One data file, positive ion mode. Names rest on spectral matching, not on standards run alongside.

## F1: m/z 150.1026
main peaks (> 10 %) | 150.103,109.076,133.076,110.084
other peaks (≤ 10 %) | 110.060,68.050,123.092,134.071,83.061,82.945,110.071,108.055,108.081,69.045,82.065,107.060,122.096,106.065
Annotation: Ion formula C8H12N3+; adduct and structure open. tR 7.4 min.
Annotated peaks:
- 68.050 C4H6N+ (loss of C4H6N2)
- 69.045 C3H5N2+ (loss of C5H7N)
- 82.065 C5H8N+ (loss of C3H4N2)
- 83.061 C4H7N2+ (loss of C4H5N)
- 108.055 C5H6N3+ (loss of C3H6)
- 108.081 C7H10N+ (loss of CH2N2)
- 109.076 C6H9N2+ (loss of C2H3N)
- 110.071 C5H8N3+ (loss of C3H4)
- 123.092 C7H11N2+ (loss of HCN)
- 133.076 C8H9N2+ (loss of NH3)
- 134.071 C7H8N3+ (loss of CH4)
- 150.103 C8H12N3+ (precursor)

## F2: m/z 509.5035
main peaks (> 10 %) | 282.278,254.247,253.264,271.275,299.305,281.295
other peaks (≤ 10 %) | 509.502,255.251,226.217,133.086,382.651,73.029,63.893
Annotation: Ion C32H65N2O2+, likely [M+H]+ of C32H64N2O2; structure open. Class: Fatty Acyls. tR 6.7 min.
Chance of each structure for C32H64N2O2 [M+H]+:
- 0.50 N-[2-(tetradecanoylamino)ethyl]hexadecanamide, CCCCCCCCCCCCCCCC(=O)NCCNC(=O)CCCCCCCCCCCCC
- 0.50 none of these
Annotated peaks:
- 226.217 C14H28NO+
- 253.264 C16H33N2+
- 254.247 C16H32NO+
- 271.275 C16H35N2O+
- 281.295 C18H37N2+
- 282.278 C18H36NO+
- 299.305 C18H39N2O+
- 509.502 C32H65N2O2+ (precursor)

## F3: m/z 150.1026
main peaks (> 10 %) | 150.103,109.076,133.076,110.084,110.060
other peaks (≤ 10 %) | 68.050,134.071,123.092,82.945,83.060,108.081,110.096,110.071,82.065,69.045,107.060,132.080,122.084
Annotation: Ion formula C8H12N3+; adduct and structure open. tR 7.5 min.
Annotated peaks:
- 68.050 C4H6N+ (loss of C4H6N2)
- 69.045 C3H5N2+ (loss of C5H7N)
- 82.065 C5H8N+ (loss of C3H4N2)
- 83.060 C4H7N2+ (loss of C4H5N)
- 107.060 C6H7N2+ (loss of C2H5N)
- 108.081 C7H10N+ (loss of CH2N2)
- 109.076 C6H9N2+ (loss of C2H3N)
- 110.071 C5H8N3+ (loss of C3H4)
- 110.096 C7H12N+ (loss of CN2)
- 123.092 C7H11N2+ (loss of HCN)
- 133.076 C8H9N2+ (loss of NH3)
- 134.071 C7H8N3+ (loss of CH4)
- 150.103 C8H12N3+ (precursor)

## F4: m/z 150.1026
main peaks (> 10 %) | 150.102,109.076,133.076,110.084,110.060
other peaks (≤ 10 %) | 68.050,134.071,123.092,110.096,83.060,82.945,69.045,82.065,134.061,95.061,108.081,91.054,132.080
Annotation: Ion formula C8H12N3+; adduct and structure open. tR 7.9 min.
Annotated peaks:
- 68.050 C4H6N+ (loss of C4H6N2)
- 69.045 C3H5N2+ (loss of C5H7N)
- 82.065 C5H8N+ (loss of C3H4N2)
- 83.060 C4H7N2+ (loss of C4H5N)
- 109.076 C6H9N2+ (loss of C2H3N)
- 110.096 C7H12N+ (loss of CN2)
- 123.092 C7H11N2+ (loss of HCN)
- 133.076 C8H9N2+ (loss of NH3)
- 134.071 C7H8N3+ (loss of CH4)
- 150.102 C8H12N3+ (precursor)

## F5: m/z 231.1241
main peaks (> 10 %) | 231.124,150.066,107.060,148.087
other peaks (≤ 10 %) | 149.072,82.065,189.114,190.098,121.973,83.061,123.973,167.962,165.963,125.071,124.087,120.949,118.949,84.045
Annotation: Ion C12H15N4O+, likely [M+H]+ of C12H14N4O; structure open. tR 6.9 min.
Chance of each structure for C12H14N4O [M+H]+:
- 0.06 Cc1cc(-n2c(C)nc(C)cc2=O)nc(C)n1 (in silico)
- 0.04 Cc1cc(N2N=C(C3CC3)CC2=O)nc(C)n1
- 0.90 none of these
Annotated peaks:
- 82.065 C5H8N+ (loss of C7H7N3O)
- 83.061 C4H7N2+ (loss of C8H8N2O)
- 84.045 C4H6NO+ (loss of C8H9N3)
- 107.060 C6H7N2+ (loss of C6H8N2O)
- 124.087 C6H10N3+ (loss of C6H5NO)
- 125.071 C6H9N2O+ (loss of C6H6N2)
- 148.087 C8H10N3+ (loss of C4H5NO)
- 149.072 C8H9N2O+ (loss of C4H6N2)
- 150.066 C7H8N3O+ (loss of C5H7N)
- 189.114 C10H13N4+ (loss of C2H2O)
- 190.098 C10H12N3O+ (loss of C2H3N)
- 231.124 C12H15N4O+ (precursor)

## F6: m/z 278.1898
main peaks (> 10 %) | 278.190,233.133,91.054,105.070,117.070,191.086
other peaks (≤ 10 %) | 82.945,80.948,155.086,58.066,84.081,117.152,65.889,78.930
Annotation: Ion formula C20H24N+; adduct and structure open. Class: Dibenzocycloheptenes. tR 7.8 min.
Annotated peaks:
- 58.066 C3H8N+
- 84.081 C5H10N+ (loss of C15H14)
- 91.054 C7H7+ (loss of C13H17N)
- 105.070 C8H9+ (loss of C12H15N)
- 117.070 C9H9+ (loss of C11H15N)
- 155.086 C12H11+ (loss of C8H13N)
- 191.086 C15H11+ (loss of C5H13N)
- 233.133 C18H17+ (loss of C2H7N)
- 278.190 C20H24N+ (precursor)

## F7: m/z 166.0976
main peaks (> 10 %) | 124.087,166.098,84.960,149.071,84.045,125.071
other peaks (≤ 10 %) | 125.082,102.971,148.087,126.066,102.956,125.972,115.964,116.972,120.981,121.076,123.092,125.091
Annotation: Ion formula C8H12N3O+; adduct and structure open. tR 6.9 min.
Annotated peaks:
- 84.045 C4H6NO+ (loss of C4H6N2)
- 124.087 C6H10N3+ (loss of C2H2O)
- 125.071 C6H9N2O+ (loss of C2H3N)
- 126.066 C5H8N3O+ (loss of C3H4)
- 148.087 C8H10N3+ (loss of H2O)
- 149.071 C8H9N2O+ (loss of NH3)
- 166.098 C8H12N3O+ (precursor)

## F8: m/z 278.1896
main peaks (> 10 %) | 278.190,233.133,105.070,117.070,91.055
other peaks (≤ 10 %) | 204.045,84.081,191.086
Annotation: Level 2: Amitriptyline | C20H23N | [M+H]+ | CN(C)CCC=C1c2ccccc2CCc2ccccc21. Compound class: Benzenoids > Dibenzocycloheptenes. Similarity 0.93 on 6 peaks. tR 7.1 min.
Annotated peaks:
- 84.081 C5H10N+ (loss of C15H14)
- 91.055 C7H7+ benzyl/tropylium
- 105.070 C8H9+ (loss of C12H15N)
- 117.070 C9H9+ (loss of C11H15N)
- 191.086 C15H11+ (loss of C5H13N)
- 233.133 C18H17+ (loss of C2H7N)
- 278.190 C20H24N+ (precursor)

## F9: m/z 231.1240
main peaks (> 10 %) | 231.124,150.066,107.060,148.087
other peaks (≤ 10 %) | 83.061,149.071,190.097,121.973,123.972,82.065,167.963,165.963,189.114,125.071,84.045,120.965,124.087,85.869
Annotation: Ion C12H15N4O+, likely [M+H]+ of C12H14N4O; structure open. tR 6.7 min.
Chance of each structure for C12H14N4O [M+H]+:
- 0.06 Cc1cc(-n2c(C)nc(C)cc2=O)nc(C)n1 (in silico)
- 0.04 Cc1cc(N2N=C(C3CC3)CC2=O)nc(C)n1
- 0.90 none of these
Annotated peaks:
- 82.065 C5H8N+ (loss of C7H7N3O)
- 83.061 C4H7N2+ (loss of C8H8N2O)
- 84.045 C4H6NO+ (loss of C8H9N3)
- 107.060 C6H7N2+ (loss of C6H8N2O)
- 124.087 C6H10N3+ (loss of C6H5NO)
- 125.071 C6H9N2O+ (loss of C6H6N2)
- 148.087 C8H10N3+ (loss of C4H5NO)
- 149.071 C8H9N2O+ (loss of C4H6N2)
- 150.066 C7H8N3O+ (loss of C5H7N)
- 189.114 C10H13N4+ (loss of C2H2O)
- 190.097 C10H12N3O+ (loss of C2H3N)
- 231.124 C12H15N4O+ (precursor)

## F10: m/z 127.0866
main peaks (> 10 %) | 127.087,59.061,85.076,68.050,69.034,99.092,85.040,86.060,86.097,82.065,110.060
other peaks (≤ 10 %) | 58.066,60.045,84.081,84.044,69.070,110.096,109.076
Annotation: Ion formula C6H11N2O+; adduct and structure open. tR 7.8 min.
Annotated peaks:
- 58.066 C3H8N+ (loss of C3H3NO)
- 59.061 C2H7N2+ (loss of C4H4O)
- 60.045 C2H6NO+ (loss of C4H5N)
- 68.050 C4H6N+ (loss of C2H5NO)
- 69.034 C4H5O+ (loss of C2H6N2)
- 69.070 C5H9+ (loss of CH2N2O)
- 82.065 C5H8N+ (loss of CH3NO)
- 84.044 C4H6NO+ (loss of C2H5N)
- 84.081 C5H10N+ (loss of HNCO)
- 85.040 C3H5N2O+ (loss of C3H6)
- 85.076 C4H9N2+ (loss of C2H2O)
- 86.060 C4H8NO+ (loss of C2H3N)
- 99.092 C5H11N2+ (loss of CO)
- 109.076 C6H9N2+ (loss of H2O)
- 110.060 C6H8NO+ (loss of NH3)
- 127.087 C6H11N2O+ (precursor)

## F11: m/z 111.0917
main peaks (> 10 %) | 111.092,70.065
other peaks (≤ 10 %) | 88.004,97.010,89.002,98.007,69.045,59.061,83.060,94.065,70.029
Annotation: Ion formula C6H11N2+; adduct and structure open. tR 7.6 min.
Annotated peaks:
- 59.061 C2H7N2+ (loss of C4H4)
- 69.045 C3H5N2+ (loss of C3H6)
- 70.065 C4H8N+ (loss of C2H3N)
- 83.060 C4H7N2+ (loss of C2H4)
- 111.092 C6H11N2+ (precursor)

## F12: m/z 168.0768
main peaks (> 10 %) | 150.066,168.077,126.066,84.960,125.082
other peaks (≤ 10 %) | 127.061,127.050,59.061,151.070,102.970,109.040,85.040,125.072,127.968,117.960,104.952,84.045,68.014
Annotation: Ion C7H10N3O2+, likely [M+H]+ of C7H9N3O2; structure open. tR 6.9 min.
Chance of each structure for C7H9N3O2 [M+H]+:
- 0.06 N-(6-methoxypyrimidin-4-yl)acetamide, COc1cc(NC(C)=O)ncn1
- 0.04 CC(=O)c1c(N)nc(C)[nH]c1=O (in silico)
- 0.03 N-(2-methyl-6-oxo-1H-pyrimidin-4-yl)acetamide, CC(=O)Nc1cc(=O)[nH]c(C)n1 (in silico)
- 0.87 none of these
Annotated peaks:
- 59.061 C2H7N2+ (loss of C5H3NO2)
- 126.066 C5H8N3O+ (loss of C2H2O)
- 127.050 C5H7N2O2+ (loss of C2H3N)
- 150.066 C7H8N3O+ (loss of H2O)
- 168.077 C7H10N3O2+ (precursor)

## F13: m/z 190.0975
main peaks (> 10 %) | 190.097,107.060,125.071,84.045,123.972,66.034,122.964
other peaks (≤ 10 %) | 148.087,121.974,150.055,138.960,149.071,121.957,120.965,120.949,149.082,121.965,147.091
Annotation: Ion C10H12N3O+, likely [M+H]+ of C10H11N3O; structure open. tR 6.7 min.
Chance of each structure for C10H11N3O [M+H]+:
- 0.20 Cc1cc(C)n2c(=O)cc(C)nc2n1 (in silico)
- 0.80 none of these
Annotated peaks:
- 66.034 C4H4N+ (loss of C6H8N2O)
- 84.045 C4H6NO+ (loss of C6H6N2)
- 107.060 C6H7N2+ (loss of C4H5NO)
- 125.071 C6H9N2O+ (loss of C4H3N)
- 148.087 C8H10N3+ (loss of C2H2O)
- 149.071 C8H9N2O+ (loss of C2H3N)
- 190.097 C10H12N3O+ (precursor)

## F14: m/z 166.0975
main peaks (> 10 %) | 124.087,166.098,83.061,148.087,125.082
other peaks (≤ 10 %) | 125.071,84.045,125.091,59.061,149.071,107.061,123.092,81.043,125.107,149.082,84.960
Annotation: Ion formula C8H12N3O+; adduct and structure open. tR 7.6 min.
Annotated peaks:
- 83.061 C4H7N2+ (loss of C4H5NO)
- 84.045 C4H6NO+ (loss of C4H6N2)
- 124.087 C6H10N3+ (loss of C2H2O)
- 125.071 C6H9N2O+ (loss of C2H3N)
- 148.087 C8H10N3+ (loss of H2O)
- 166.098 C8H12N3O+ (precursor)

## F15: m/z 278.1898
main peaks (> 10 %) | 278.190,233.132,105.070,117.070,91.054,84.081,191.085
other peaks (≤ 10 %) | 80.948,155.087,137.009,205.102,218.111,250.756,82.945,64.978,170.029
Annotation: Ion formula C20H24N+; adduct and structure open. Class: Dibenzocycloheptenes. tR 7.9 min.
Annotated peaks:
- 84.081 C5H10N+ (loss of C15H14)
- 91.054 C7H7+ (loss of C13H17N)
- 105.070 C8H9+ (loss of C12H15N)
- 117.070 C9H9+ (loss of C11H15N)
- 155.087 C12H11+ (loss of C8H13N)
- 191.085 C15H11+ (loss of C5H13N)
- 205.102 C16H13+ (loss of C4H11N)
- 233.132 C18H17+ (loss of C2H7N)
- 278.190 C20H24N+ (precursor)

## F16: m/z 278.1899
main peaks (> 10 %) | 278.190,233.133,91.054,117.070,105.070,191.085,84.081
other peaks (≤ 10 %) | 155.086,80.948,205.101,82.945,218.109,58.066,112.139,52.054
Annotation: C20H23N, seen as [M+H]+. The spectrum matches Amitriptyline, CN(C)CCC=C1c2ccccc2CCc2ccccc21 (MSI level 2). (Benzenoids > Dibenzocycloheptenes). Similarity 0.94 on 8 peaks. tR 7.6 min.
Annotated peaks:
- 58.066 C3H8N+ dimethyliminium
- 84.081 C5H10N+ (loss of C15H14)
- 91.054 C7H7+ benzyl/tropylium
- 105.070 C8H9+ (loss of C12H15N)
- 117.070 C9H9+ (loss of C11H15N)
- 155.086 C12H11+ (loss of C8H13N)
- 191.085 C15H11+ (loss of C5H13N)
- 233.133 C18H17+ (loss of C2H7N)
- 278.190 C20H24N+ (precursor)

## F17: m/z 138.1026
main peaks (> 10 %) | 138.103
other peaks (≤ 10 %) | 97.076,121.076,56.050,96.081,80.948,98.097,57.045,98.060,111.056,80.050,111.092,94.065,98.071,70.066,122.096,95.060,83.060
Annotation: Ion formula C7H12N3+; adduct and structure open. tR 7.8 min.
Annotated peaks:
- 56.050 C3H6N+ (loss of C4H6N2)
- 57.045 C2H5N2+ (loss of C5H7N)
- 70.066 C4H8N+ (loss of C3H4N2)
- 80.050 C5H6N+ (loss of C2H6N2)
- 83.060 C4H7N2+ (loss of C3H5N)
- 94.065 C6H8N+ (loss of CH4N2)
- 95.060 C5H7N2+ (loss of C2H5N)
- 96.081 C6H10N+ (loss of CH2N2)
- 97.076 C5H9N2+ (loss of C2H3N)
- 98.071 C4H8N3+ (loss of C3H4)
- 98.097 C6H12N+ (loss of CN2)
- 111.092 C6H11N2+ (loss of HCN)
- 121.076 C7H9N2+ (loss of NH3)
- 138.103 C7H12N3+ (precursor)

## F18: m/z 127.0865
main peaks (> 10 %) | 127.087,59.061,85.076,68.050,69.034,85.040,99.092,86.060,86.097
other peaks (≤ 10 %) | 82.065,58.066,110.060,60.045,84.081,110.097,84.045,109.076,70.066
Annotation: Ion formula C6H11N2O+; adduct and structure open. tR 7.6 min.
Annotated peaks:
- 58.066 C3H8N+ (loss of C3H3NO)
- 59.061 C2H7N2+ (loss of C4H4O)
- 60.045 C2H6NO+ (loss of C4H5N)
- 68.050 C4H6N+ (loss of C2H5NO)
- 69.034 C4H5O+ (loss of C2H6N2)
- 70.066 C4H8N+ (loss of C2H3NO)
- 82.065 C5H8N+ (loss of CH3NO)
- 84.045 C4H6NO+ (loss of C2H5N)
- 84.081 C5H10N+ (loss of HNCO)
- 85.040 C3H5N2O+ (loss of C3H6)
- 85.076 C4H9N2+ (loss of C2H2O)
- 86.060 C4H8NO+ (loss of C2H3N)
- 99.092 C5H11N2+ (loss of CO)
- 109.076 C6H9N2+ (loss of H2O)
- 110.060 C6H8NO+ (loss of NH3)
- 127.087 C6H11N2O+ (precursor)

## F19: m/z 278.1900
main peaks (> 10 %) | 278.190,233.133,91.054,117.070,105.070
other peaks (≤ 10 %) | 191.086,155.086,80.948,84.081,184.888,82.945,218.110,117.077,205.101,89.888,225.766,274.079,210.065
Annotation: Ion formula C20H24N+; adduct and structure open. Class: Dibenzocycloheptenes. tR 7.4 min.
Annotated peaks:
- 84.081 C5H10N+ (loss of C15H14)
- 91.054 C7H7+ (loss of C13H17N)
- 105.070 C8H9+ (loss of C12H15N)
- 117.070 C9H9+ (loss of C11H15N)
- 155.086 C12H11+ (loss of C8H13N)
- 191.086 C15H11+ (loss of C5H13N)
- 205.101 C16H13+ (loss of C4H11N)
- 233.133 C18H17+ (loss of C2H7N)
- 278.190 C20H24N+ (precursor)

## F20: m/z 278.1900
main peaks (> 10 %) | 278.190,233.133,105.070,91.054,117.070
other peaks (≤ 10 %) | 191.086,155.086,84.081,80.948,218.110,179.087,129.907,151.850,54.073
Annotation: Ion formula C20H24N+; adduct and structure open. Class: Dibenzocycloheptenes. tR 7.2 min.
Annotated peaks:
- 84.081 C5H10N+ (loss of C15H14)
- 91.054 C7H7+ (loss of C13H17N)
- 105.070 C8H9+ (loss of C12H15N)
- 117.070 C9H9+ (loss of C11H15N)
- 155.086 C12H11+ (loss of C8H13N)
- 191.086 C15H11+ (loss of C5H13N)
- 218.110 C17H14+•
- 233.133 C18H17+ (loss of C2H7N)
- 278.190 C20H24N+ (precursor)

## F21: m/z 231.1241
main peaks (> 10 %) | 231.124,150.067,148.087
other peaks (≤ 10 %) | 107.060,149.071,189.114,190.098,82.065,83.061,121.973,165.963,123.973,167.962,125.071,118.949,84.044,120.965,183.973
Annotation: Ion formula C12H15N4O+; adduct and structure open. tR 7.1 min.
Annotated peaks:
- 82.065 C5H8N+ (loss of C7H7N3O)
- 83.061 C4H7N2+ (loss of C8H8N2O)
- 84.044 C4H6NO+ (loss of C8H9N3)
- 107.060 C6H7N2+ (loss of C6H8N2O)
- 125.071 C6H9N2O+ (loss of C6H6N2)
- 148.087 C8H10N3+ (loss of C4H5NO)
- 149.071 C8H9N2O+ (loss of C4H6N2)
- 150.067 C7H8N3O+ (loss of C5H7N)
- 189.114 C10H13N4+ (loss of C2H2O)
- 190.098 C10H12N3O+ (loss of C2H3N)
- 231.124 C12H15N4O+ (precursor)

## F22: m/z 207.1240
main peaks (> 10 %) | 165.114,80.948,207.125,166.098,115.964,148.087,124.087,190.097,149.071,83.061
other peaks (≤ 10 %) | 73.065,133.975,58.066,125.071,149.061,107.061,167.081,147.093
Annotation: Ion formula C10H15N4O+; adduct and structure open. tR 7.5 min.
Annotated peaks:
- 58.066 C3H8N+ (loss of C7H7N3O)
- 73.065 C4H9O+ (loss of C6H6N4)
- 83.061 C4H7N2+ (loss of C6H8N2O)
- 107.061 C6H7N2+ (loss of C4H8N2O)
- 124.087 C6H10N3+ (loss of C4H5NO)
- 125.071 C6H9N2O+ (loss of C4H6N2)
- 148.087 C8H10N3+ (loss of C2H5NO)
- 149.071 C8H9N2O+ (loss of C2H6N2)
- 165.114 C8H13N4+ (loss of C2H2O)
- 166.098 C8H12N3O+ (loss of C2H3N)
- 190.097 C10H12N3O+ (loss of NH3)
- 207.125 C10H15N4O+ (precursor)

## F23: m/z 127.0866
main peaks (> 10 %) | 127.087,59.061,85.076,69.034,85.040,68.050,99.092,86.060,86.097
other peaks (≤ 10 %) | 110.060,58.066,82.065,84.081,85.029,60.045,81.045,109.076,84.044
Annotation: Ion formula C6H11N2O+; adduct and structure open. tR 7.5 min.
Annotated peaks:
- 58.066 C3H8N+ (loss of C3H3NO)
- 59.061 C2H7N2+ (loss of C4H4O)
- 60.045 C2H6NO+ (loss of C4H5N)
- 68.050 C4H6N+ (loss of C2H5NO)
- 69.034 C4H5O+ (loss of C2H6N2)
- 81.045 C4H5N2+ (loss of C2H6O)
- 82.065 C5H8N+ (loss of CH3NO)
- 84.044 C4H6NO+ (loss of C2H5N)
- 84.081 C5H10N+ (loss of HNCO)
- 85.040 C3H5N2O+ (loss of C3H6)
- 85.076 C4H9N2+ (loss of C2H2O)
- 86.060 C4H8NO+ (loss of C2H3N)
- 99.092 C5H11N2+ (loss of CO)
- 109.076 C6H9N2+ (loss of H2O)
- 110.060 C6H8NO+ (loss of NH3)
- 127.087 C6H11N2O+ (precursor)

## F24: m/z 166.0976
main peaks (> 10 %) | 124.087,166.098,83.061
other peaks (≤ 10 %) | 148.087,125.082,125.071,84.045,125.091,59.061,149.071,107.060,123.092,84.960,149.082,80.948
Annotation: Ion C8H12N3O+, likely [M+H]+ of C8H11N3O; structure open. tR 7.4 min.
Chance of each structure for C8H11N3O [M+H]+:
- 0.09 N-(2,5-dimethylpyrimidin-4-yl)acetamide, CC(=O)Nc1nc(C)ncc1C (in silico)
- 0.04 CC(=O)Nc1cnc(C)nc1C (in silico)
- 0.04 CC(=O)Nc1nc(C)cnc1C (in silico)
- 0.83 none of these
Annotated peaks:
- 83.061 C4H7N2+ (loss of C4H5NO)
- 84.045 C4H6NO+ (loss of C4H6N2)
- 124.087 C6H10N3+ (loss of C2H2O)
- 125.071 C6H9N2O+ (loss of C2H3N)
- 148.087 C8H10N3+ (loss of H2O)
- 166.098 C8H12N3O+ (precursor)

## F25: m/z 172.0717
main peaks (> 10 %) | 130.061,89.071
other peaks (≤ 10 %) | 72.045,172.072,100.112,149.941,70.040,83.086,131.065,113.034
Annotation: Ion C6H10N3O3+, likely [M+H]+ of C6H9N3O3; structure open. tR 6.7 min.
Chance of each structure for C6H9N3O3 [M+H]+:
- 0.11 1-[2-(nitromethylidene)imidazolidin-1-yl]ethanone, CC(=O)N1CCNC1=C[N+](=O)[O-]
- 0.89 none of these
Annotated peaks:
- 72.045 C3H6NO+ (loss of C3H4N2O2)
- 89.071 C3H9N2O+ (loss of C3HNO2)
- 130.061 C4H8N3O2+ (loss of C2H2O)
- 172.072 C6H10N3O3+ (precursor)

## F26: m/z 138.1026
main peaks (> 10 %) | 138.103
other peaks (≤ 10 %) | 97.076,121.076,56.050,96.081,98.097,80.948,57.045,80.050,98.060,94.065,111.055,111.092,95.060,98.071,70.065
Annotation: Ion formula C7H12N3+; adduct and structure open. tR 7.6 min.
Annotated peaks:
- 56.050 C3H6N+ (loss of C4H6N2)
- 57.045 C2H5N2+ (loss of C5H7N)
- 70.065 C4H8N+ (loss of C3H4N2)
- 80.050 C5H6N+ (loss of C2H6N2)
- 94.065 C6H8N+ (loss of CH4N2)
- 95.060 C5H7N2+ (loss of C2H5N)
- 96.081 C6H10N+ (loss of CH2N2)
- 97.076 C5H9N2+ (loss of C2H3N)
- 98.071 C4H8N3+ (loss of C3H4)
- 98.097 C6H12N+ (loss of CN2)
- 111.092 C6H11N2+ (loss of HCN)
- 121.076 C7H9N2+ (loss of NH3)
- 138.103 C7H12N3+ (precursor)

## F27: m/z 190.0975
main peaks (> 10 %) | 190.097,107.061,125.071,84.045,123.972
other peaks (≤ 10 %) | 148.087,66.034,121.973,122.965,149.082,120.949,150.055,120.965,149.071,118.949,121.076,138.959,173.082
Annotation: Ion C10H12N3O+, likely [M+H]+ of C10H11N3O; structure open. tR 6.9 min.
Chance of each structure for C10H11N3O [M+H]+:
- 0.20 Cc1cc(C)n2c(=O)cc(C)nc2n1 (in silico)
- 0.80 none of these
Annotated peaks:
- 66.034 C4H4N+ (loss of C6H8N2O)
- 84.045 C4H6NO+ (loss of C6H6N2)
- 107.061 C6H7N2+ (loss of C4H5NO)
- 125.071 C6H9N2O+ (loss of C4H3N)
- 148.087 C8H10N3+ (loss of C2H2O)
- 149.071 C8H9N2O+ (loss of C2H3N)
- 190.097 C10H12N3O+ (precursor)

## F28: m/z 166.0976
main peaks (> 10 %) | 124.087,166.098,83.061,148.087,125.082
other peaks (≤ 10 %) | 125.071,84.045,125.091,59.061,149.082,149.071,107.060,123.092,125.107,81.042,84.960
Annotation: Ion formula C8H12N3O+; adduct and structure open. tR 7.8 min.
Annotated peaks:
- 83.061 C4H7N2+ (loss of C4H5NO)
- 84.045 C4H6NO+ (loss of C4H6N2)
- 124.087 C6H10N3+ (loss of C2H2O)
- 125.071 C6H9N2O+ (loss of C2H3N)
- 148.087 C8H10N3+ (loss of H2O)
- 166.098 C8H12N3O+ (precursor)

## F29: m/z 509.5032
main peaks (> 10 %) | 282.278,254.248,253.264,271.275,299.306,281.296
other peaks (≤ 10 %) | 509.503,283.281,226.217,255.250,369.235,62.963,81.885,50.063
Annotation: Ion C32H65N2O2+, likely [M+H]+ of C32H64N2O2; structure open. Class: Fatty Acyls. tR 6.9 min.
Chance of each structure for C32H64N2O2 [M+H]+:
- 0.50 N-[2-(tetradecanoylamino)ethyl]hexadecanamide, CCCCCCCCCCCCCCCC(=O)NCCNC(=O)CCCCCCCCCCCCC
- 0.50 none of these
Annotated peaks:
- 226.217 C14H28NO+
- 253.264 C16H33N2+
- 254.248 C16H32NO+
- 271.275 C16H35N2O+
- 281.296 C18H37N2+
- 282.278 C18H36NO+
- 299.306 C18H39N2O+
- 509.503 C32H65N2O2+ (precursor)

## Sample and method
Acquired on: Q Exactive
Preparation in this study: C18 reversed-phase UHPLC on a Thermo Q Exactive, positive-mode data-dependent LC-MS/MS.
Sample: material: standard mix; run type: standard; method: C18 reversed-phase UHPLC, Q Exactive, positive mode
Title: EMP 500 Metabolomics
